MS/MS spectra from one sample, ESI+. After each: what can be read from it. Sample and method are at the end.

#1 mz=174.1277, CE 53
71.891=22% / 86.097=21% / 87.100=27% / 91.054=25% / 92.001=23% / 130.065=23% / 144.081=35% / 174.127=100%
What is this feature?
Ion formula C12H16N+; adduct and structure open. RT 40 s.
Peak formulas, by exact mass: 86.097 = C5H12N+ loss of C7H4; 91.054 = C7H7+ loss of C5H9N; 130.065 = C9H8N+ loss of C3H8; 144.081 = C10H10N+ loss of C2H6; 174.127 = C12H16N+ precursor

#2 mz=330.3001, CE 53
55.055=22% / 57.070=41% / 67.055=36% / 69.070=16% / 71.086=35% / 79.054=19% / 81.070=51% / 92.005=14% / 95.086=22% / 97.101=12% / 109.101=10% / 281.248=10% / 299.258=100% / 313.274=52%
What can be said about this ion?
Ion formula C19H40NO3+; adduct and structure open. RT 53 s.
Peak formulas, by exact mass: 55.055 = C4H7+; 57.070 = C4H9+; 67.055 = C5H7+; 69.070 = C5H9+; 71.086 = C5H11+; 79.054 = C6H7+; 81.070 = C6H9+; 95.086 = C7H11+; 97.101 = C7H13+; 109.101 = C8H13+; 281.248 = C18H33O2+ loss of CH7NO; 299.258 = C18H35O3+ loss of CH5N; 313.274 = C19H37O3+ loss of NH3

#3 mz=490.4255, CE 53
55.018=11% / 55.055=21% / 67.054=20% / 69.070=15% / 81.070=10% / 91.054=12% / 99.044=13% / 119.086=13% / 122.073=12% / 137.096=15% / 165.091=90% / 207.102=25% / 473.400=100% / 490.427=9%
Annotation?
alpha-TOCHOPHERYL ACETATE, CC(=O)Oc1c(C)c(C)c2c(c1C)CCC(C)(CCCC(C)CCCC(C)CCCC(C)C)O2 or a close isomer (C31H52O3, [M+NH4]+). RT 53 s.
Peak formulas, by exact mass: 55.018 = C3H3O+; 55.055 = C4H7+; 67.054 = C5H7+; 69.070 = C5H9+; 81.070 = C6H9+; 91.054 = C7H7+; 99.044 = C5H7O2+; 119.086 = C9H11+; 122.073 = C8H10O+•; 137.096 = C9H13O+; 165.091 = C10H13O2+; 207.102 = C12H15O3+; 473.400 = C31H53O3+ loss of NH3; 490.427 = C31H56NO3+ precursor
Ranked candidates for C31H52O3 [M+NH4]+: alpha-TOCHOPHERYL ACETATE, CC(=O)Oc1c(C)c(C)c2c(c1C)CCC(C)(CCCC(C)CCCC(C)CCCC(C)C)O2, p=0.19; CCCCCCCCCCCCCCCCC1(C)CCc2c(C)c(OC(C)=O)c(C)c(C)c2O1, p=0.09; CC(=O)Oc1c(C)c(C)c2c(c1C)C(C)C(C)(CCCC(C)CCCC(C)CCCC(C)C)O2, p=0.06; C=C(CCCC(C)CCCC(C)CCCC(C)C)CCc1c(C)c(OC(C)=O)c(C)c(C)c1O, p=0.05; CC(=O)Oc1c(C)c(C)c2c(c1C)CCC(C)(CCCCC(C)CCCC(C)CCC(C)C)O2, p=0.05; other, p=0.56

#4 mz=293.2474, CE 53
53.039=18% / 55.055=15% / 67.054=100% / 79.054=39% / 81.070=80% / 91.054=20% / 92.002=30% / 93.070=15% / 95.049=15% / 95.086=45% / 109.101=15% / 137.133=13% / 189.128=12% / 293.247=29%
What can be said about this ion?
Ion formula C19H33O2+; adduct and structure open. RT 56 s.
Peak formulas, by exact mass: 53.039 = C4H5+; 55.055 = C4H7+; 67.054 = C5H7+; 79.054 = C6H7+; 81.070 = C6H9+; 91.054 = C7H7+; 93.070 = C7H9+; 95.049 = C6H7O+; 95.086 = C7H11+; 109.101 = C8H13+; 137.133 = C10H17+; 293.247 = C19H33O2+ precursor

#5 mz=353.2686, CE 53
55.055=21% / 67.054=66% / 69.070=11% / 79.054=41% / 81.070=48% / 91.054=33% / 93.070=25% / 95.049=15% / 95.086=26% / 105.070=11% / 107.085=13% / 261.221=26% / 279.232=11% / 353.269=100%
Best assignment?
Ion formula C21H37O4+; adduct and structure open. RT 56 s.
Peak formulas, by exact mass: 55.055 = C4H7+; 67.054 = C5H7+; 69.070 = C5H9+; 79.054 = C6H7+; 81.070 = C6H9+; 91.054 = C7H7+; 93.070 = C7H9+; 95.049 = C6H7O+; 95.086 = C7H11+; 105.070 = C8H9+; 107.085 = C8H11+; 261.221 = C18H29O+ loss of C3H8O3; 279.232 = C18H31O2+ loss of C3H6O2; 353.269 = C21H37O4+ precursor

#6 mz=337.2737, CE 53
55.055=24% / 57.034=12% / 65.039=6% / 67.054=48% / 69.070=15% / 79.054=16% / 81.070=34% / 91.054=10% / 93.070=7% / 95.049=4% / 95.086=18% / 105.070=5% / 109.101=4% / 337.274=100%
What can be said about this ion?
Ion formula C21H37O3+; adduct and structure open. RT 56 s.
Peak formulas, by exact mass: 55.055 = C4H7+; 57.034 = C3H5O+; 65.039 = C5H5+; 67.054 = C5H7+; 69.070 = C5H9+; 79.054 = C6H7+; 81.070 = C6H9+; 91.054 = C7H7+; 93.070 = C7H9+; 95.049 = C6H7O+; 95.086 = C7H11+; 105.070 = C8H9+; 109.101 = C8H13+; 337.274 = C21H37O3+ precursor

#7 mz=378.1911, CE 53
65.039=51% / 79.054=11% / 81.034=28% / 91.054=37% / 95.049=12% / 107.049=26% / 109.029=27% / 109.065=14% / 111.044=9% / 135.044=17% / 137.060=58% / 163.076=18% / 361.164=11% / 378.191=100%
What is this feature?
Ion formula C20H28NO6+; adduct and structure open. RT 59 s.
Peak formulas, by exact mass: 65.039 = C5H5+; 79.054 = C6H7+; 81.034 = C5H5O+; 91.054 = C7H7+; 95.049 = C6H7O+; 107.049 = C7H7O+; 109.029 = C6H5O2+; 109.065 = C7H9O+; 111.044 = C6H7O2+; 135.044 = C8H7O2+; 137.060 = C8H9O2+; 163.076 = C10H11O2+; 378.191 = C20H28NO6+ precursor

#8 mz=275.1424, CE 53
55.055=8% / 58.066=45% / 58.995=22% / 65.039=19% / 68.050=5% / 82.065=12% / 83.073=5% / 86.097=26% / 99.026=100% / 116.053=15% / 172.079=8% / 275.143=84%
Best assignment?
Ion C12H23N2O3S+, likely [M+H]+ of C12H22N2O3S; structure open. Class: Carboxylic acids and derivatives. RT 59 s.
Peak formulas, by exact mass: 55.055 = C4H7+; 58.066 = C3H8N+; 58.995 = C2H3S+; 65.039 = C5H5+; 68.050 = C4H6N+; 82.065 = C5H8N+; 86.097 = C5H12N+; 99.026 = C5H7S+; 116.053 = C5H10NS+; 172.079 = C8H14NOS+; 275.143 = C12H23N2O3S+ precursor
Ranked candidates for C12H22N2O3S [M+H]+: CCC(C)C(NC(=O)C1CSC(C)(C)N1)C(=O)O (in silico), p=0.12; CC(C)CC(NC(=O)C1CSC(C)(C)N1)C(=O)O (in silico), p=0.06; other, p=0.82

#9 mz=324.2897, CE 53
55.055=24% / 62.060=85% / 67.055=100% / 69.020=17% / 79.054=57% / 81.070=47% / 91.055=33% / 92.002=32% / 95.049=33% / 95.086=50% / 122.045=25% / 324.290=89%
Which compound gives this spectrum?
NAE 18:2, C20H37NO2, [M+H]+; N-acylethanolamine by its class-specific fragments. RT 60 s.
Peak formulas, by exact mass: 55.055 = C4H7+; 62.060 = C2H8NO+; 67.055 = C5H7+; 79.054 = C6H7+; 81.070 = C6H9+; 91.055 = C7H7+; 95.049 = C6H7O+; 95.086 = C7H11+; 324.290 = C20H38NO2+ precursor

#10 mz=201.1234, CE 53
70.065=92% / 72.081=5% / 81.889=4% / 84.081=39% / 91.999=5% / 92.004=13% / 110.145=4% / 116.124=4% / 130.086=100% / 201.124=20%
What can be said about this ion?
Ion C9H17N2O3+, likely [M+H]+ of C9H16N2O3; structure open. Class: Carboxylic acids and derivatives. RT 66 s.
Peak formulas, by exact mass: 70.065 = C4H8N+; 72.081 = C4H10N+; 84.081 = C5H10N+; 130.086 = C6H12NO2+ loss of C3H5NO; 201.124 = C9H17N2O3+ precursor

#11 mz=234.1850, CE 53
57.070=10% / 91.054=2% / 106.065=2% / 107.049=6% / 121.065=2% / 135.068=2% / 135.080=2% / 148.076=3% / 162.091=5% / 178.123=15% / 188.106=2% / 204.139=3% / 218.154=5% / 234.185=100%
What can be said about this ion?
Ion C15H24NO+, likely [M+H]+ of C15H23NO; structure open. RT 73 s.
Peak formulas, by exact mass: 57.070 = C4H9+; 91.054 = C7H7+; 106.065 = C7H8N+; 107.049 = C7H7O+; 121.065 = C8H9O+; 135.068 = C8H9NO+•; 135.080 = C9H11O+ loss of C6H13N; 148.076 = C9H10NO+ loss of C6H14; 162.091 = C10H12NO+ loss of C5H12; 178.123 = C11H16NO+ loss of C4H8; 204.139 = C13H18NO+ loss of C2H6; 218.154 = C14H20NO+ loss of CH4; 234.185 = C15H24NO+ precursor
Ranked candidates for C15H23NO [M+H]+: 2,6-ditert-butyl-4-methanimidoylphenol, CC(C)(C)c1cc(C=N)cc(C(C)(C)C)c1O, p=0.12; other, p=0.88

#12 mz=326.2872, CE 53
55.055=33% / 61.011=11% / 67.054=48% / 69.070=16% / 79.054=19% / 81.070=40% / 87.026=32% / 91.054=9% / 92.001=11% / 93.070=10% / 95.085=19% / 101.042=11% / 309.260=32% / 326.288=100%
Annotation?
Ion formula C20H40NS+; adduct and structure open. RT 73 s.
Peak formulas, by exact mass: 55.055 = C4H7+; 61.011 = C2H5S+; 67.054 = C5H7+; 69.070 = C5H9+; 79.054 = C6H7+; 81.070 = C6H9+; 87.026 = C4H7S+; 91.054 = C7H7+; 93.070 = C7H9+; 95.085 = C7H11+; 101.042 = C5H9S+; 326.288 = C20H40NS+ precursor

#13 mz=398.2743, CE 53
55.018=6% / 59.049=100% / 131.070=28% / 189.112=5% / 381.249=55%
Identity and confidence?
Ion C18H40NO8+, likely [M+NH4]+ of C18H36O8; structure open. RT 76 s.
Peak formulas, by exact mass: 55.018 = C3H3O+; 59.049 = C3H7O+; 131.070 = C6H11O3+; 189.112 = C9H17O4+; 381.249 = C18H37O8+ loss of NH3

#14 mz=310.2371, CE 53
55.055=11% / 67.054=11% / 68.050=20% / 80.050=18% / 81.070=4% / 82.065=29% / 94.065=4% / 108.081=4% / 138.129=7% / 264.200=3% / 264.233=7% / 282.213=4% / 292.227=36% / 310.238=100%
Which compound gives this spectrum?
Ion formula C18H32NO3+; adduct and structure open. RT 76 s.
Peak formulas, by exact mass: 55.055 = C4H7+; 67.054 = C5H7+; 68.050 = C4H6N+; 80.050 = C5H6N+; 81.070 = C6H9+; 82.065 = C5H8N+; 94.065 = C6H8N+; 108.081 = C7H10N+; 138.129 = C9H16N+; 264.233 = C17H30NO+ loss of CH2O2; 292.227 = C18H30NO2+ loss of H2O; 310.238 = C18H32NO3+ precursor

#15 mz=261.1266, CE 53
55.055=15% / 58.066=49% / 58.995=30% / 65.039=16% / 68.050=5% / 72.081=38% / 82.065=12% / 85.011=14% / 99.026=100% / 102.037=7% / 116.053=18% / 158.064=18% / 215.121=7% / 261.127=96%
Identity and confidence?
Ion C11H21N2O3S+, likely [M+H]+ of C11H20N2O3S; structure open. Class: Carboxylic acids and derivatives. RT 79 s.
Peak formulas, by exact mass: 55.055 = C4H7+; 58.066 = C3H8N+; 58.995 = C2H3S+; 65.039 = C5H5+; 68.050 = C4H6N+; 72.081 = C4H10N+; 82.065 = C5H8N+; 85.011 = C4H5S+; 99.026 = C5H7S+; 102.037 = C4H8NS+; 116.053 = C5H10NS+; 158.064 = C7H12NOS+; 215.121 = C10H19N2OS+ loss of CH2O2; 261.127 = C11H21N2O3S+ precursor
Ranked candidates for C11H20N2O3S [M+H]+: CC(C)C(NC(=O)C1CSC(C)(C)N1)C(=O)O (in silico), p=0.19; other, p=0.81

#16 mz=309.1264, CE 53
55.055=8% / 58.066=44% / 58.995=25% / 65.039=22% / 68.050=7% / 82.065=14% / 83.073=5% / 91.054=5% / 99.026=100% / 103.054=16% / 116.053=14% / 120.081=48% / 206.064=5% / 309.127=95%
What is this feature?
Ion C15H21N2O3S+, likely [M+H]+ of C15H20N2O3S; structure open. Class: Carboxylic acids and derivatives. RT 80 s.
Peak formulas, by exact mass: 55.055 = C4H7+; 58.066 = C3H8N+; 58.995 = C2H3S+; 65.039 = C5H5+; 68.050 = C4H6N+; 82.065 = C5H8N+; 91.054 = C7H7+; 99.026 = C5H7S+; 103.054 = C8H7+; 116.053 = C5H10NS+; 120.081 = C8H10N+; 206.064 = C11H12NOS+; 309.127 = C15H21N2O3S+ precursor
Ranked candidates for C15H20N2O3S [M+H]+: CC1(C)NC(C(=O)NC(Cc2ccccc2)C(=O)O)CS1 (in silico), p=0.20; other, p=0.80

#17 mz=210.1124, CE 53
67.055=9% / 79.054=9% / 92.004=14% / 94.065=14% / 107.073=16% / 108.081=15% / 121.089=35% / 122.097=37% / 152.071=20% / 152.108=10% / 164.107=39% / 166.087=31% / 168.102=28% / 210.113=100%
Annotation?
Ion C11H16NO3+, likely [M+H]+ of C11H15NO3; structure open. Class: Carboxylic acids and derivatives. RT 80 s.
Peak formulas, by exact mass: 67.055 = C5H7+; 79.054 = C6H7+; 94.065 = C6H8N+; 107.073 = C7H9N+•; 108.081 = C7H10N+; 121.089 = C8H11N+•; 122.097 = C8H12N+ loss of C3H4O3; 152.071 = C8H10NO2+ loss of C3H6O; 152.108 = C9H14NO+ loss of C2H2O2; 164.107 = C10H14NO+ loss of CH2O2; 166.087 = C9H12NO2+ loss of C2H4O; 168.102 = C9H14NO2+ loss of C2H2O; 210.113 = C11H16NO3+ precursor

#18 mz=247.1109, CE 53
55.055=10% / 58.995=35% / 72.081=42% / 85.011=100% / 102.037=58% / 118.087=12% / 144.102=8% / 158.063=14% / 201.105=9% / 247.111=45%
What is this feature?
Ion C10H19N2O3S+, likely [M+H]+ of C10H18N2O3S; structure open. Class: Carboxylic acids and derivatives. RT 83 s.
Peak formulas, by exact mass: 55.055 = C4H7+; 58.995 = C2H3S+; 72.081 = C4H10N+; 85.011 = C4H5S+; 102.037 = C4H8NS+; 118.087 = C5H12NO2+; 144.102 = C7H14NO2+; 158.063 = C7H12NOS+ loss of C3H7NO2; 201.105 = C9H17N2OS+ loss of CH2O2; 247.111 = C10H19N2O3S+ precursor
Ranked candidates for C10H18N2O3S [M+H]+: CC1NC(C(=O)NC(C(=O)O)C(C)C)CS1 (in silico), p=0.08; C=CSCC(N)C(=O)NC(C(=O)O)C(C)C (in silico), p=0.05; CC(C)C(NC(=O)C1CC(S)CN1)C(=O)O, p=0.05; other, p=0.82

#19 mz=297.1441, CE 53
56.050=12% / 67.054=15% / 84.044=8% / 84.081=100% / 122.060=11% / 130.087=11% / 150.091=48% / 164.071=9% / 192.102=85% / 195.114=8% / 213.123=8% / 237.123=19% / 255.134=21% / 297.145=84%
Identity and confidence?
Ion C14H21N2O5+, likely [M+H]+ of C14H20N2O5; structure open. RT 86 s.
Peak formulas, by exact mass: 56.050 = C3H6N+; 67.054 = C5H7+; 84.044 = C4H6NO+; 84.081 = C5H10N+; 122.060 = C7H8NO+; 130.087 = C6H12NO2+; 150.091 = C9H12NO+; 164.071 = C9H10NO2+; 192.102 = C11H14NO2+; 195.114 = C10H15N2O2+; 213.123 = C10H17N2O3+ loss of C4H4O2; 237.123 = C12H17N2O3+ loss of C2H4O2; 255.134 = C12H19N2O4+ loss of C2H2O; 297.145 = C14H21N2O5+ precursor

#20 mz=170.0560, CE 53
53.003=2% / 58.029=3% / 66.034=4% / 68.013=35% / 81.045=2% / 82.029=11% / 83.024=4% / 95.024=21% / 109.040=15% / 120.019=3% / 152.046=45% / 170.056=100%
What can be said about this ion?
Ion C6H8N3O3+, likely [M+H]+ of C6H7N3O3; structure open. Class: Diazines. RT 90 s.
Peak formulas, by exact mass: 53.003 = C3HO+; 58.029 = C2H4NO+; 66.034 = C4H4N+; 68.013 = C3H2NO+; 81.045 = C4H5N2+ loss of C2H3NO3; 82.029 = C4H4NO+ loss of C2H4N2O2; 83.024 = C3H3N2O+ loss of C3H5NO2; 95.024 = C4H3N2O+ loss of C2H5NO2; 109.040 = C5H5N2O+ loss of CH3NO2; 152.046 = C6H6N3O2+ loss of H2O; 170.056 = C6H8N3O3+ precursor

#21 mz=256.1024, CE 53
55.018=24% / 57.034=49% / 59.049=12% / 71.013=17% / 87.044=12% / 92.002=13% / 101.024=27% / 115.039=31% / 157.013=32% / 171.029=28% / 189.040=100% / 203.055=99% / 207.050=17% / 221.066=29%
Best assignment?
Ion C8H18NO8+, likely [M+NH4]+ of C8H14O8; structure open. RT 102 s.
Peak formulas, by exact mass: 55.018 = C3H3O+; 57.034 = C3H5O+; 59.049 = C3H7O+; 71.013 = C3H3O2+; 87.044 = C4H7O2+; 101.024 = C4H5O3+; 115.039 = C5H7O3+; 157.013 = C6H5O5+ loss of C2H13NO3; 171.029 = C7H7O5+ loss of CH11NO3; 189.040 = C7H9O6+ loss of CH9NO2; 203.055 = C8H11O6+ loss of 2 H2O + NH3; 207.050 = C7H11O7+ loss of CH7NO; 221.066 = C8H13O7+ loss of H2O + NH3
Ranked candidates for C8H14O8 [M+NH4]+: mucic acid dimethyl ester, COC(=O)C(O)C(O)C(O)C(O)C(=O)OC, p=0.07; COC1(O)C(O)C(O)OC1(CO)OC(C)=O, p=0.03; other, p=0.90

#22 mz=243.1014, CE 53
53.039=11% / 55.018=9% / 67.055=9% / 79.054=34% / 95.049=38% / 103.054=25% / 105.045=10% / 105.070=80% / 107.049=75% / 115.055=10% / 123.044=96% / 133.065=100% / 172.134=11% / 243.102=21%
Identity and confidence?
Neutral formula C15H14O3 ([M+H]+); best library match Equol, SMILES Oc1ccc(C2COc3cc(O)ccc3C2)cc1. RT 106 s.
Peak formulas, by exact mass: 55.018 = C3H3O+; 67.055 = C5H7+; 79.054 = C6H7+; 95.049 = C6H7O+ from *c1ccc(O)cc1; 103.054 = C8H7+; 105.070 = C8H9+; 107.049 = C7H7O+ hydroxybenzyl; 115.055 = C9H7+; 123.044 = C7H7O2+; 133.065 = C9H9O+; 243.102 = C15H15O3+ precursor

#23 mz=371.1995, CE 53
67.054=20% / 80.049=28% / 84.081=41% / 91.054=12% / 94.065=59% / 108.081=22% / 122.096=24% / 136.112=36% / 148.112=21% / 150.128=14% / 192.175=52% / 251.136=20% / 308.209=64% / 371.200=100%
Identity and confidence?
Formula C18H30N2O4S ([M+H]+), rings plus double bonds: 5. No structure assigned. RT 106 s.
Peak formulas, by exact mass: 67.054 = C5H7+; 80.049 = C5H6N+; 84.081 = C5H10N+; 91.054 = C7H7+; 94.065 = C6H8N+; 108.081 = C7H10N+; 122.096 = C8H12N+; 136.112 = C9H14N+; 148.112 = C10H14N+; 150.128 = C10H16N+; 192.175 = C13H22N+; 308.209 = C17H28N2O3+•; 371.200 = C18H31N2O4S+ precursor

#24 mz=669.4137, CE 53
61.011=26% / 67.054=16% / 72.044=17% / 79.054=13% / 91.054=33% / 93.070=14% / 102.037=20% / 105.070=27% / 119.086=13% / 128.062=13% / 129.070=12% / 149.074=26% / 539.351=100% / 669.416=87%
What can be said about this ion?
Ion C35H61N2O8S+, likely [M+H]+ of C35H60N2O8S; structure open. RT 125 s.
Peak formulas, by exact mass: 61.011 = C2H5S+; 67.054 = C5H7+; 72.044 = C3H6NO+; 79.054 = C6H7+; 91.054 = C7H7+; 93.070 = C7H9+; 102.037 = C4H8NS+; 105.070 = C8H9+; 119.086 = C9H11+; 128.062 = C10H8+•; 129.070 = C10H9+; 149.074 = C5H13N2OS+; 539.351 = C29H51N2O5S+; 669.416 = C35H61N2O8S+ precursor
Ranked candidates for C35H60N2O8S [M+H]+: CC(CCC(=O)SCCNC(=O)CCNC(=O)C(O)C(C)(C)CO)C1CCC2C3C(O)CC4CC(O)CCC4(C)C3CC(O)C12C (in silico), p=0.17; other, p=0.83

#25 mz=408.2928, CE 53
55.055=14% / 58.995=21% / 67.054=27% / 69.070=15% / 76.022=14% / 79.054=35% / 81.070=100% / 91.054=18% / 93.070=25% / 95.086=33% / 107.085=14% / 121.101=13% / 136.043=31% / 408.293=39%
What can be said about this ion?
Ion C24H42NO2S+, likely [M+H]+ of C24H41NO2S; structure open. Class: Prenol lipids. RT 128 s.
Peak formulas, by exact mass: 55.055 = C4H7+; 58.995 = C2H3S+; 67.054 = C5H7+; 69.070 = C5H9+; 76.022 = C2H6NS+; 79.054 = C6H7+; 81.070 = C6H9+; 91.054 = C7H7+; 93.070 = C7H9+; 95.086 = C7H11+; 107.085 = C8H11+; 121.101 = C9H13+; 136.043 = C4H10NO2S+; 408.293 = C24H42NO2S+ precursor
Ranked candidates for C24H41NO2S [M+H]+: COC(=O)C(N)CSCC=C(C)CCC=C(C)CCC=C(C)CCC=C(C)C, p=0.35; COC(=O)C(CS)NCC=C(C)CCC=C(C)CCC=C(C)CCC=C(C)C, p=0.04; COC(=O)C(N)CSC(C=C(C)CCC=C(C)C)CC=C(C)CCC=C(C)C, p=0.03; other, p=0.58

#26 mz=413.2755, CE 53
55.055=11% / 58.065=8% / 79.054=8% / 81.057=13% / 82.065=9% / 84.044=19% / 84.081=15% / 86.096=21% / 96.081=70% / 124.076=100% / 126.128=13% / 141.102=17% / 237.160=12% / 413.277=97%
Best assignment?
Best formula C20H36N4O5 as [M+H]+; not identified further. RT 135 s.
Peak formulas, by exact mass: 55.055 = C4H7+; 58.065 = C3H8N+; 79.054 = C6H7+; 82.065 = C5H8N+; 84.044 = C4H6NO+; 84.081 = C5H10N+; 86.096 = C5H12N+; 96.081 = C6H10N+; 124.076 = C7H10NO+; 126.128 = C8H16N+; 141.102 = C7H13N2O+; 237.160 = C13H21N2O2+; 413.277 = C20H37N4O5+ precursor

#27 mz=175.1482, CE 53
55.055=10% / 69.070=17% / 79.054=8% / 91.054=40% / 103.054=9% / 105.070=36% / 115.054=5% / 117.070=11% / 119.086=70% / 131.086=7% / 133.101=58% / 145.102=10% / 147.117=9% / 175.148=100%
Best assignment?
Ion formula C13H19+; adduct and structure open. RT 142 s.
Peak formulas, by exact mass: 55.055 = C4H7+; 69.070 = C5H9+; 79.054 = C6H7+ loss of C7H12; 91.054 = C7H7+ loss of C6H12; 103.054 = C8H7+ loss of C5H12; 105.070 = C8H9+ loss of C5H10; 117.070 = C9H9+ loss of C4H10; 119.086 = C9H11+ loss of C4H8; 131.086 = C10H11+ loss of C3H8; 133.101 = C10H13+ loss of C3H6; 145.102 = C11H13+ loss of C2H6; 147.117 = C11H15+ loss of C2H4; 175.148 = C13H19+ precursor

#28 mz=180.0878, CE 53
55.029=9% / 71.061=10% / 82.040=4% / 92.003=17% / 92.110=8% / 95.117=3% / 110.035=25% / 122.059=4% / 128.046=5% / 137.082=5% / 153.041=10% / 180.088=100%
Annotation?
Ion C7H10N5O+, likely [M+H]+ of C7H9N5O; structure open. Class: Imidazopyrimidines. RT 148 s.
Peak formulas, by exact mass: 55.029 = C2H3N2+; 71.061 = C3H7N2+; 82.040 = C3H4N3+ loss of C4H6N2O; 110.035 = C4H4N3O+ loss of C3H6N2; 122.059 = C5H6N4+•; 137.082 = C6H9N4+ loss of HNCO; 180.088 = C7H10N5O+ precursor
Ranked candidates for C7H9N5O [M+H]+: CN(C)c1nc2nc[nH]c2c(=O)[nH]1, p=0.46; other, p=0.54

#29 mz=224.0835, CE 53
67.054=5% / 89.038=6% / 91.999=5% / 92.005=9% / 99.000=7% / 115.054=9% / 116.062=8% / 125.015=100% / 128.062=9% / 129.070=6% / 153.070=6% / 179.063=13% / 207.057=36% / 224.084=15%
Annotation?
Ion formula C12H15ClNO+; adduct and structure open. Class: Benzene and substituted derivatives. RT 155 s.
Peak formulas, by exact mass: 67.054 = C5H7+; 89.038 = C7H5+; 99.000 = C5H4Cl+; 115.054 = C9H7+; 125.015 = C7H6Cl+ loss of C5H9NO; 129.070 = C10H9+ loss of C2H6ClNO; 179.063 = C11H12Cl+ loss of CH3NO; 207.057 = C12H12ClO+ loss of NH3; 224.084 = C12H15ClNO+ precursor

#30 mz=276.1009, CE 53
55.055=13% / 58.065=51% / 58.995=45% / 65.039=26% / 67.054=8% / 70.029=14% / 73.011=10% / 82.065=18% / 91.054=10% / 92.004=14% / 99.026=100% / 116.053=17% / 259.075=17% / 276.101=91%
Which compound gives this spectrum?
Ion C10H18N3O4S+, likely [M+H]+ of C10H17N3O4S; structure open. Class: Carboxylic acids and derivatives. RT 158 s.
Peak formulas, by exact mass: 55.055 = C4H7+; 58.065 = C3H8N+; 58.995 = C2H3S+; 65.039 = C5H5+; 67.054 = C5H7+; 70.029 = C3H4NO+; 73.011 = C3H5S+; 82.065 = C5H8N+; 91.054 = C7H7+; 99.026 = C5H7S+; 116.053 = C5H10NS+; 259.075 = C10H15N2O4S+ loss of NH3; 276.101 = C10H18N3O4S+ precursor
Ranked candidates for C10H17N3O4S [M+H]+: CC1(C)NC(C(=O)NC(CC(N)=O)C(=O)O)CS1 (in silico), p=0.17; other, p=0.83

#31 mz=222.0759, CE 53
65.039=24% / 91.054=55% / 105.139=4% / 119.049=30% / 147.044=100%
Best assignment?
Ion formula C11H12NO4+; adduct and structure open. RT 162 s.
Peak formulas, by exact mass: 65.039 = C5H5+; 91.054 = C7H7+; 119.049 = C8H7O+; 147.044 = C9H7O2+ loss of C2H5NO2

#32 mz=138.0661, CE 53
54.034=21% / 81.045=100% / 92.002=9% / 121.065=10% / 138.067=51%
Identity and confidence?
Ion formula C6H8N3O+; adduct and structure open. RT 178 s.
Peak formulas, by exact mass: 54.034 = C3H4N+ loss of C3H4N2O; 81.045 = C4H5N2+ loss of C2H3NO; 138.067 = C6H8N3O+ precursor

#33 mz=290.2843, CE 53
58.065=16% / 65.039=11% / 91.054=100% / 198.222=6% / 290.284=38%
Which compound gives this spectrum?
Ion formula C20H36N+; adduct and structure open. RT 191 s.
Peak formulas, by exact mass: 58.065 = C3H8N+; 65.039 = C5H5+; 91.054 = C7H7+; 198.222 = C13H28N+ loss of C7H8; 290.284 = C20H36N+ precursor

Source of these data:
Source: Mus musculus
Instrument: Thermo Q Exactive Orbitrap
Preparation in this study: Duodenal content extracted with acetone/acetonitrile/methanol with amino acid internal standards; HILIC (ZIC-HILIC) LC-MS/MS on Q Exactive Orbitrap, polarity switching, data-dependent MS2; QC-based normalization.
Sample metadata: time: 4 h after injection; material: duodenum intestinal content; treatment: vehicle (saline); treatment group: Vehicle; sample source: Intestinal content
Data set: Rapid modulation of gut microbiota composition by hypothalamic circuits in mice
